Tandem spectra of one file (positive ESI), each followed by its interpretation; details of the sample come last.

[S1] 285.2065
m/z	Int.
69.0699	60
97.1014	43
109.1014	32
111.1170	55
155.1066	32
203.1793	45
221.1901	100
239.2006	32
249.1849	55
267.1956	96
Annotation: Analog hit: Dodecanedioic acid | O=C(O)CCCCCCCCCCC(=O)O | [M+H]+ | delta +54.0470 | +C4H6. So [M+H]+ of C16H28O4. The link is tentative. It comes off at 461 s.
Peak formulas, by exact mass: 69.0699 C5H9+; 97.1014 C7H13+; 109.1014 C8H13+; 111.1170 C8H15+; 155.1066 C9H15O2+; 203.1793 C15H23+; 221.1901 C15H25O+; 239.2006 C15H27O2+; 249.1849 C16H25O2+; 267.1956 C16H27O3+

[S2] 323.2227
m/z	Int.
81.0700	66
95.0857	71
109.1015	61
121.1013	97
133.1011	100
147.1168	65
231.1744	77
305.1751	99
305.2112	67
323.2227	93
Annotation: Ion formula C19H31O4+; adduct and structure open. (p = 1.00). It comes off at 448 s.
Peak formulas, by exact mass: 81.0700 C6H9+; 95.0857 C7H11+; 109.1015 C8H13+; 133.1011 C10H13+; 147.1168 C11H15+; 231.1744 C16H23O+; 305.2112 C19H29O3+; 323.2227 C19H31O4+ precursor

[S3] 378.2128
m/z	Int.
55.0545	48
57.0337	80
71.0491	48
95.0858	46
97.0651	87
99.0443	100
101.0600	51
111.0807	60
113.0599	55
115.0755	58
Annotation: Ion formula C17H32NO8+; adduct and structure open. (p = 0.91). It comes off at 460 s.
Ranked candidates for C17H28O8 [M+NH4]+: C(OCC(COCC1CO1)(COCC1CO1)COCC1CO1)C1CO1 23%; none of these 77%
Peak formulas, by exact mass: 55.0545 C4H7+; 57.0337 C3H5O+; 71.0491 C4H7O+; 95.0858 C7H11+; 97.0651 C6H9O+; 99.0443 C5H7O2+; 101.0600 C5H9O2+; 111.0807 C7H11O+; 113.0599 C6H9O2+; 115.0755 C6H11O2+

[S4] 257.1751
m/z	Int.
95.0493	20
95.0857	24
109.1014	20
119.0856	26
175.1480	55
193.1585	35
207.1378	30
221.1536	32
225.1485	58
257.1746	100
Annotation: Ion formula C14H25O4+; adduct and structure open. Likely class: Fatty Acyls. (p = 1.00). It comes off at 427 s.
Peak formulas, by exact mass: 95.0493 C6H7O+; 95.0857 C7H11+; 109.1014 C8H13+; 119.0856 C9H11+; 175.1480 C13H19+; 193.1585 C13H21O+; 207.1378 C13H19O2+; 221.1536 C14H21O2+; 225.1485 C13H21O3+; 257.1746 C14H25O4+ precursor

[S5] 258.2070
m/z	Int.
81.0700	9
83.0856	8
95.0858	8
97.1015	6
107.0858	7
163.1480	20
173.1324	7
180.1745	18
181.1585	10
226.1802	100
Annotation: Ion C14H28NO3+, likely [M+H]+ of C14H27NO3; structure open. Likely class: Fatty Acyls. (p = 0.99). It comes off at 447 s.
Ranked candidates for C14H27NO3 [M+H]+: COC(=O)CCCCCCCCCCCC(N)=O (in silico) 9%; 14-amino-14-oxotetradecanoic acid, NC(=O)CCCCCCCCCCCCC(=O)O (in silico) 3%; none of these 88%
Peak formulas, by exact mass: 81.0700 C6H9+; 83.0856 C6H11+; 95.0858 C7H11+; 97.1015 C7H13+; 107.0858 C8H11+; 163.1480 C12H19+; 173.1324 C13H17+; 180.1745 C12H22N+; 181.1585 C12H21O+; 226.1802 C13H24NO2+

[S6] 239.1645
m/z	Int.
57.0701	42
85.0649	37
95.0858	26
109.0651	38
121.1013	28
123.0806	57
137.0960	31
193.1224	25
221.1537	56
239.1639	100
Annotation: Ion formula C14H23O3+; adduct and structure open. (p = 1.00). It comes off at 450 s.
Peak formulas, by exact mass: 57.0701 C4H9+; 85.0649 C5H9O+; 95.0858 C7H11+; 109.0651 C7H9O+; 137.0960 C9H13O+; 193.1224 C12H17O2+; 221.1537 C14H21O2+; 239.1639 C14H23O3+ precursor

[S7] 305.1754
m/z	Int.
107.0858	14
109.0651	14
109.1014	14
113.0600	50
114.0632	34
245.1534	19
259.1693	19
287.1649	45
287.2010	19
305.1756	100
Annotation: Ion formula C18H25O4+; adduct and structure open. (p = 0.99). It comes off at 441 s.
Peak formulas, by exact mass: 107.0858 C8H11+; 109.0651 C7H9O+; 109.1014 C8H13+; 113.0600 C6H9O2+; 245.1534 C16H21O2+; 259.1693 C17H23O2+; 287.1649 C18H23O3+; 305.1756 C18H25O4+ precursor

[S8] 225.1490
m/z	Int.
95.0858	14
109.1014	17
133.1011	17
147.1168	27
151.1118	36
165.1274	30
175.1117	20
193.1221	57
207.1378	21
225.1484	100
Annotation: Ion formula C13H21O3+; adduct and structure open. (p = 1.00). It comes off at 436 s.
Ranked candidates for C13H20O3 [M+H]+: Methyl jasmonate, CCC=CCC1C(=O)CCC1CC(=O)OC 19%; none of these 81%
Peak formulas, by exact mass: 95.0858 C7H11+; 109.1014 C8H13+; 133.1011 C10H13+; 147.1168 C11H15+; 151.1118 C10H15O+; 165.1274 C11H17O+; 175.1117 C12H15O+; 193.1221 C12H17O2+; 207.1378 C13H19O2+; 225.1484 C13H21O3+ precursor

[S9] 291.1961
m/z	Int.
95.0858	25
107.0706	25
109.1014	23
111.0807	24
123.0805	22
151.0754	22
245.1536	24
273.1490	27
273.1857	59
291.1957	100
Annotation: Ion formula C18H27O3+; adduct and structure open. (p = 0.99). It comes off at 434 s.
Peak formulas, by exact mass: 95.0858 C7H11+; 107.0706 C4H11O3+; 109.1014 C8H13+; 111.0807 C7H11O+; 151.0754 C9H11O2+; 245.1536 C16H21O2+; 273.1857 C18H25O2+; 291.1957 C18H27O3+ precursor

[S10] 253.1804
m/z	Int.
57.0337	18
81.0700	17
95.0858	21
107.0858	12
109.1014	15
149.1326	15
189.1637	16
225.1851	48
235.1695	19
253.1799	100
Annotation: Ion formula C15H25O3+; adduct and structure open. (p = 1.00). It comes off at 418 s.
Peak formulas, by exact mass: 57.0337 C3H5O+; 81.0700 C6H9+; 95.0858 C7H11+; 107.0858 C8H11+; 109.1014 C8H13+; 149.1326 C11H17+; 189.1637 C14H21+; 225.1851 C14H25O2+; 235.1695 C15H23O2+; 253.1799 C15H25O3+ precursor

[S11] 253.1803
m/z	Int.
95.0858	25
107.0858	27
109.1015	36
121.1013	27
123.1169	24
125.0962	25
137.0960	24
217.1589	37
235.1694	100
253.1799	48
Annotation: Ion formula C15H25O3+; adduct and structure open. (p = 1.00). It comes off at 450 s.
Peak formulas, by exact mass: 95.0858 C7H11+; 107.0858 C8H11+; 109.1015 C8H13+; 123.1169 C9H15+; 125.0962 C8H13O+; 137.0960 C9H13O+; 217.1589 C15H21O+; 235.1694 C15H23O2+; 253.1799 C15H25O3+ precursor

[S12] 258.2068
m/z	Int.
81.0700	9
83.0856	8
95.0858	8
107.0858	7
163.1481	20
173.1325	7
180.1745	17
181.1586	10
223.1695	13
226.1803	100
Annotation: Ion formula C14H28NO3+; adduct and structure open. Likely class: Fatty Acyls. (p = 1.00). It comes off at 453 s.
Peak formulas, by exact mass: 81.0700 C6H9+; 83.0856 C6H11+; 95.0858 C7H11+; 107.0858 C8H11+; 163.1481 C12H19+; 173.1325 C13H17+; 180.1745 C12H22N+; 181.1586 C12H21O+; 223.1695 C14H23O2+; 226.1803 C13H24NO2+

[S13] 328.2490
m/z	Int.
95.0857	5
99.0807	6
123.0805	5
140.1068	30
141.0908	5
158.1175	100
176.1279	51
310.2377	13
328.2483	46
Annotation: [M+H]+ of C18H33NO4; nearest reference C1(O)CC(=O)OC(C)CCCCCCCC(=O)NC1CC(C)C, or a close isomer. It comes off at 452 s.
Peak formulas, by exact mass: 140.1068 C8H14NO+; 158.1175 C8H16NO2+; 176.1279 C8H18NO3+; 310.2377 C18H32NO3+; 328.2483 C18H34NO4+ precursor

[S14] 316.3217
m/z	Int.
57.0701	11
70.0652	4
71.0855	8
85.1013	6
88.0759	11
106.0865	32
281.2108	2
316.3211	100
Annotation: Ion formula C19H42NO2+; adduct and structure open. (p = 1.00). It comes off at 451 s.
Peak formulas, by exact mass: 57.0701 C4H9+; 71.0855 C5H11+; 85.1013 C6H13+; 316.3211 C19H42NO2+ precursor

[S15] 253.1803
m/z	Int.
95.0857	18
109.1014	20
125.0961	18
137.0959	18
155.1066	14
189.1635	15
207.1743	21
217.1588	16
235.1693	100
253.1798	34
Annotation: Ion formula C15H25O3+; adduct and structure open. (p = 1.00). It comes off at 438 s.
Peak formulas, by exact mass: 95.0857 C7H11+; 109.1014 C8H13+; 125.0961 C8H13O+; 137.0959 C9H13O+; 155.1066 C9H15O2+; 189.1635 C14H21+; 207.1743 C14H23O+; 217.1588 C15H21O+; 235.1693 C15H23O2+; 253.1798 C15H25O3+ precursor

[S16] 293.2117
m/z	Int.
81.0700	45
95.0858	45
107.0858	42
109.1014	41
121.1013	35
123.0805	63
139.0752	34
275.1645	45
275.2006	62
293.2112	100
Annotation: Ion formula C18H29O3+; adduct and structure open. (p = 1.00). It comes off at 451 s.
Peak formulas, by exact mass: 81.0700 C6H9+; 95.0858 C7H11+; 107.0858 C8H11+; 109.1014 C8H13+; 139.0752 C8H11O2+; 275.2006 C18H27O2+; 293.2112 C18H29O3+ precursor

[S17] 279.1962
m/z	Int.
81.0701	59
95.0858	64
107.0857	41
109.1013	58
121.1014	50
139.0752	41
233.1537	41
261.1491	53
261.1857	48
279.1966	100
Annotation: Ion formula C17H27O3+; adduct and structure open. (p = 0.99). It comes off at 419 s.
Peak formulas, by exact mass: 81.0701 C6H9+; 95.0858 C7H11+; 107.0857 C8H11+; 109.1013 C8H13+; 139.0752 C8H11O2+; 233.1537 C15H21O2+; 261.1857 C17H25O2+; 279.1966 C17H27O3+ precursor

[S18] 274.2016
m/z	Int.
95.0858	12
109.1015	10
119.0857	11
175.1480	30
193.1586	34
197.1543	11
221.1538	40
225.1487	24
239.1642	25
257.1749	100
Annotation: Ion C14H28NO4+, likely [M+NH4]+ of C14H24O4; structure open. Likely class: Fatty Acyls. (p = 0.97). It comes off at 420 s.
Peak formulas, by exact mass: 95.0858 C7H11+; 109.1015 C8H13+; 119.0857 C9H11+; 175.1480 C13H19+; 193.1586 C13H21O+; 197.1543 C12H21O2+; 221.1538 C14H21O2+; 225.1487 C13H21O3+; 239.1642 C14H23O3+; 257.1749 C14H25O4+

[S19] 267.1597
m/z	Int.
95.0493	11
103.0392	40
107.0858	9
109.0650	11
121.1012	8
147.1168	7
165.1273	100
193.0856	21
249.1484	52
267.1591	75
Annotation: Ion formula C15H23O4+; adduct and structure open. (p = 1.00). It comes off at 425 s.
Peak formulas, by exact mass: 95.0493 C6H7O+; 103.0392 C4H7O3+; 107.0858 C8H11+; 109.0650 C7H9O+; 147.1168 C11H15+; 165.1273 C11H17O+; 193.0856 C11H13O3+; 249.1484 C15H21O3+; 267.1591 C15H23O4+ precursor

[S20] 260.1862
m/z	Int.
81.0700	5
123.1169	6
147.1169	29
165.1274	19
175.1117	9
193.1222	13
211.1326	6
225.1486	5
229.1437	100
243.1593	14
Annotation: Ion formula C13H26NO4+; adduct and structure open. (p = 1.00). It comes off at 441 s.
Peak formulas, by exact mass: 81.0700 C6H9+; 123.1169 C9H15+; 147.1169 C11H15+; 165.1274 C11H17O+; 175.1117 C12H15O+; 193.1222 C12H17O2+; 211.1326 C12H19O3+; 225.1486 C13H21O3+; 229.1437 C12H21O4+; 243.1593 C13H23O4+

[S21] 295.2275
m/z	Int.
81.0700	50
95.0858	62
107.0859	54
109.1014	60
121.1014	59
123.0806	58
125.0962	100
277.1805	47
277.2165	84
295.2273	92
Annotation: Ion formula C18H31O3+; adduct and structure open. (p = 1.00). It comes off at 445 s.
Peak formulas, by exact mass: 81.0700 C6H9+; 95.0858 C7H11+; 107.0859 C8H11+; 109.1014 C8H13+; 125.0962 C8H13O+; 277.2165 C18H29O2+; 295.2273 C18H31O3+ precursor

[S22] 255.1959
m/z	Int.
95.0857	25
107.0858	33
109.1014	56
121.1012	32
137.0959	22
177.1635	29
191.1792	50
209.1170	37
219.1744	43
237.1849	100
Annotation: Ion formula C15H27O3+; adduct and structure open. (p = 1.00). It comes off at 460 s.
Peak formulas, by exact mass: 95.0857 C7H11+; 107.0858 C8H11+; 109.1014 C8H13+; 137.0959 C9H13O+; 177.1635 C13H21+; 191.1792 C14H23+; 219.1744 C15H23O+; 237.1849 C15H25O2+

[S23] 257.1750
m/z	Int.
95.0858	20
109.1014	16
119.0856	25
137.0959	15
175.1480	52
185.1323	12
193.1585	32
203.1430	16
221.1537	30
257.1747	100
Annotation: Ion formula C14H25O4+; adduct and structure open. Likely class: Fatty Acyls. (p = 1.00). It comes off at 420 s.
Peak formulas, by exact mass: 95.0858 C7H11+; 109.1014 C8H13+; 119.0856 C9H11+; 137.0959 C9H13O+; 175.1480 C13H19+; 185.1323 C14H17+; 193.1585 C13H21O+; 203.1430 C14H19O+; 221.1537 C14H21O2+; 257.1747 C14H25O4+ precursor

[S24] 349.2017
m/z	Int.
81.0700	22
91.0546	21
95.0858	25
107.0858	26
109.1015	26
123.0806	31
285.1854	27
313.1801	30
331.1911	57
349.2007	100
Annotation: Ion formula C20H29O5+; adduct and structure open. (p = 1.00). It comes off at 417 s.
Peak formulas, by exact mass: 81.0700 C6H9+; 91.0546 C7H7+; 95.0858 C7H11+; 107.0858 C8H11+; 109.1015 C8H13+; 285.1854 C19H25O2+; 313.1801 C20H25O3+; 331.1911 C20H27O4+; 349.2007 C20H29O5+ precursor

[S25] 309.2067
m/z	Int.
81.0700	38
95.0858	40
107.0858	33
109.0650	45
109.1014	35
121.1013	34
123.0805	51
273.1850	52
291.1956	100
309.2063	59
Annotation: Ion formula C18H29O4+; adduct and structure open. (p = 0.96). It comes off at 418 s.
Peak formulas, by exact mass: 81.0700 C6H9+; 95.0858 C7H11+; 107.0858 C8H11+; 109.0650 C7H9O+; 109.1014 C8H13+; 273.1850 C18H25O2+; 291.1956 C18H27O3+; 309.2063 C18H29O4+ precursor

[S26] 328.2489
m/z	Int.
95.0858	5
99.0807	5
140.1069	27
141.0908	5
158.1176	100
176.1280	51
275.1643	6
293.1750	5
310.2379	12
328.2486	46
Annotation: C18H33NO4, [M+H]+: CC(C)CC1NC(=O)CCCCCCCC(C)OC(=O)CC1O or an isomer (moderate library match). It comes off at 445 s.
Peak formulas, by exact mass: 140.1069 C8H14NO+; 158.1176 C8H16NO2+; 176.1280 C8H18NO3+; 310.2379 C18H32NO3+; 328.2486 C18H34NO4+ precursor

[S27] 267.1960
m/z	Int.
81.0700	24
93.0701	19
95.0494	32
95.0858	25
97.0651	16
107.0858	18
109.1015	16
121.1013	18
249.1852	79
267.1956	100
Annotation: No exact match. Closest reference: FA 18:2;O3 ([M+H-2H2O]+ 293.2111), shifted by -26.0157 (-C2H2). That gives C16H27O3+. The link is tentative. It comes off at 445 s.
Peak formulas, by exact mass: 81.0700 C6H9+; 93.0701 C7H9+; 95.0494 C6H7O+; 95.0858 C7H11+; 97.0651 C6H9O+; 107.0858 C8H11+; 109.1015 C8H13+; 249.1852 C16H25O2+; 267.1956 C16H27O3+ precursor

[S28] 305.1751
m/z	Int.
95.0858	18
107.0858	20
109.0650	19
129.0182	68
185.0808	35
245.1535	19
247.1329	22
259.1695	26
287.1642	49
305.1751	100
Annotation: Ion formula C18H25O4+; adduct and structure open. (p = 1.00). It comes off at 423 s.
Peak formulas, by exact mass: 95.0858 C7H11+; 107.0858 C8H11+; 109.0650 C7H9O+; 129.0182 C5H5O4+; 185.0808 C9H13O4+; 245.1535 C16H21O2+; 247.1329 C15H19O3+; 259.1695 C17H23O2+; 287.1642 C18H23O3+; 305.1751 C18H25O4+ precursor

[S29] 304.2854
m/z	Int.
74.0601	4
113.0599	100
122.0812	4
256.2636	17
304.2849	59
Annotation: Ion formula C17H38NO3+; adduct and structure open. Likely class: Organonitrogen compounds. (p = 0.99). It comes off at 436 s.
Peak formulas, by exact mass: 74.0601 C3H8NO+; 113.0599 C6H9O2+; 122.0812 C4H12NO3+; 256.2636 C16H34NO+; 304.2849 C17H38NO3+ precursor

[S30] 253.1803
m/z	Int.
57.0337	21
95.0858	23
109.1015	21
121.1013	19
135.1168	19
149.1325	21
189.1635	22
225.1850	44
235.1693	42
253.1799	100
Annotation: Ion formula C15H25O3+; adduct and structure open. (p = 1.00). It comes off at 431 s.
Peak formulas, by exact mass: 57.0337 C3H5O+; 95.0858 C7H11+; 109.1015 C8H13+; 135.1168 C10H15+; 149.1325 C11H17+; 189.1635 C14H21+; 225.1850 C14H25O2+; 235.1693 C15H23O2+; 253.1799 C15H25O3+ precursor

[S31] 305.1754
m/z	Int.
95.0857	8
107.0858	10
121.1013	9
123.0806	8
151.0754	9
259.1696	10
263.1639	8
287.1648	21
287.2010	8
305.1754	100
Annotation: Ion formula C18H25O4+; adduct and structure open. (p = 0.99). It comes off at 448 s.
Peak formulas, by exact mass: 95.0857 C7H11+; 107.0858 C8H11+; 151.0754 C9H11O2+; 259.1696 C17H23O2+; 263.1639 C16H23O3+; 287.1648 C18H23O3+; 305.1754 C18H25O4+ precursor

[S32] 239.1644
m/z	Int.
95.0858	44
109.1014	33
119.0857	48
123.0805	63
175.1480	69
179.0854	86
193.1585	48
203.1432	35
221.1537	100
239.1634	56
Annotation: Ion formula C14H23O3+; adduct and structure open. (p = 1.00). It comes off at 421 s.
Peak formulas, by exact mass: 95.0858 C7H11+; 109.1014 C8H13+; 119.0857 C9H11+; 175.1480 C13H19+; 193.1585 C13H21O+; 203.1432 C14H19O+; 221.1537 C14H21O2+; 239.1634 C14H23O3+ precursor

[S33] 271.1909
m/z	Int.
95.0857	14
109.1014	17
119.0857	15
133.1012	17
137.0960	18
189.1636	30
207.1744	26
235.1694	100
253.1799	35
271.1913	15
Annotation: Ion formula C15H27O4+; adduct and structure open. (p = 1.00). It comes off at 454 s.
Peak formulas, by exact mass: 95.0857 C7H11+; 109.1014 C8H13+; 119.0857 C9H11+; 133.1012 C10H13+; 137.0960 C9H13O+; 189.1636 C14H21+; 207.1744 C14H23O+; 235.1694 C15H23O2+; 253.1799 C15H25O3+; 271.1913 C15H27O4+ precursor

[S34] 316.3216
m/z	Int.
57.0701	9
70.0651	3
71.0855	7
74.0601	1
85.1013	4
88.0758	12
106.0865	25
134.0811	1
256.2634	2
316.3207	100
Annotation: Ion formula C19H42NO2+; adduct and structure open. (p = 1.00). It comes off at 457 s.
Peak formulas, by exact mass: 57.0701 C4H9+; 71.0855 C5H11+; 85.1013 C6H13+; 256.2634 C16H34NO+; 316.3207 C19H42NO2+ precursor

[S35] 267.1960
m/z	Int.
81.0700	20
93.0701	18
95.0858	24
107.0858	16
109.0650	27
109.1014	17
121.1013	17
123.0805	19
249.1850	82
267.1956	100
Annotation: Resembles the [M+H-2H2O]+ spectrum of FA 18:2;O3 (m/z 293.2111); the precursor differs by -C2H2. Ion formula C16H27O3+. The formula is firmer than the structure. It comes off at 452 s.
Peak formulas, by exact mass: 81.0700 C6H9+; 93.0701 C7H9+; 95.0858 C7H11+; 107.0858 C8H11+; 109.0650 C7H9O+; 109.1014 C8H13+; 249.1850 C16H25O2+; 267.1956 C16H27O3+ precursor

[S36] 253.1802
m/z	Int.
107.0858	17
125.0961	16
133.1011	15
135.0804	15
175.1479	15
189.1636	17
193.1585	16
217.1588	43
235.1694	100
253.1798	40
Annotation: Ion formula C15H25O3+; adduct and structure open. (p = 1.00). It comes off at 444 s.
Peak formulas, by exact mass: 107.0858 C8H11+; 125.0961 C8H13O+; 133.1011 C10H13+; 135.0804 C9H11O+; 175.1479 C13H19+; 189.1636 C14H21+; 193.1585 C13H21O+; 217.1588 C15H21O+; 235.1694 C15H23O2+; 253.1798 C15H25O3+ precursor

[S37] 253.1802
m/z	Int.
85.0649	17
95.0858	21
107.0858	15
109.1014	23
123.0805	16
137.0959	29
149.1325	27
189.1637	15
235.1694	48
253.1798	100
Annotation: Ion formula C15H25O3+; adduct and structure open. (p = 1.00). It comes off at 425 s.
Peak formulas, by exact mass: 85.0649 C5H9O+; 95.0858 C7H11+; 107.0858 C8H11+; 109.1014 C8H13+; 137.0959 C9H13O+; 149.1325 C11H17+; 189.1637 C14H21+; 235.1694 C15H23O2+; 253.1798 C15H25O3+ precursor

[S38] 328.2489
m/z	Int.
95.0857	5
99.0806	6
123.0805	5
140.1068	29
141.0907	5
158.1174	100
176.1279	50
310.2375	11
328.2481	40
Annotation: Level 3: C18H33NO4 | [M+H]+ | CC(C)CC1NC(=O)CCCCCCCC(C)OC(=O)CC1O or isomer. It comes off at 439 s.
Peak formulas, by exact mass: 140.1068 C8H14NO+; 158.1174 C8H16NO2+; 176.1279 C8H18NO3+; 310.2375 C18H32NO3+; 328.2481 C18H34NO4+ precursor

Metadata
Source given for the study: environmental samples
MS platform: Q Exactive
Method: positive mode, MS2 DDA, Q Exactive
Setting: pier surface seawater
Extract: solid phase extraction (PPL)
Material: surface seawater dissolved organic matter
Project: DOM Inter-Lab LC-MS/MS study - SIO DOM sample
Tags: DOM, LC-MS/MS, Inter-Lab comparison
Repository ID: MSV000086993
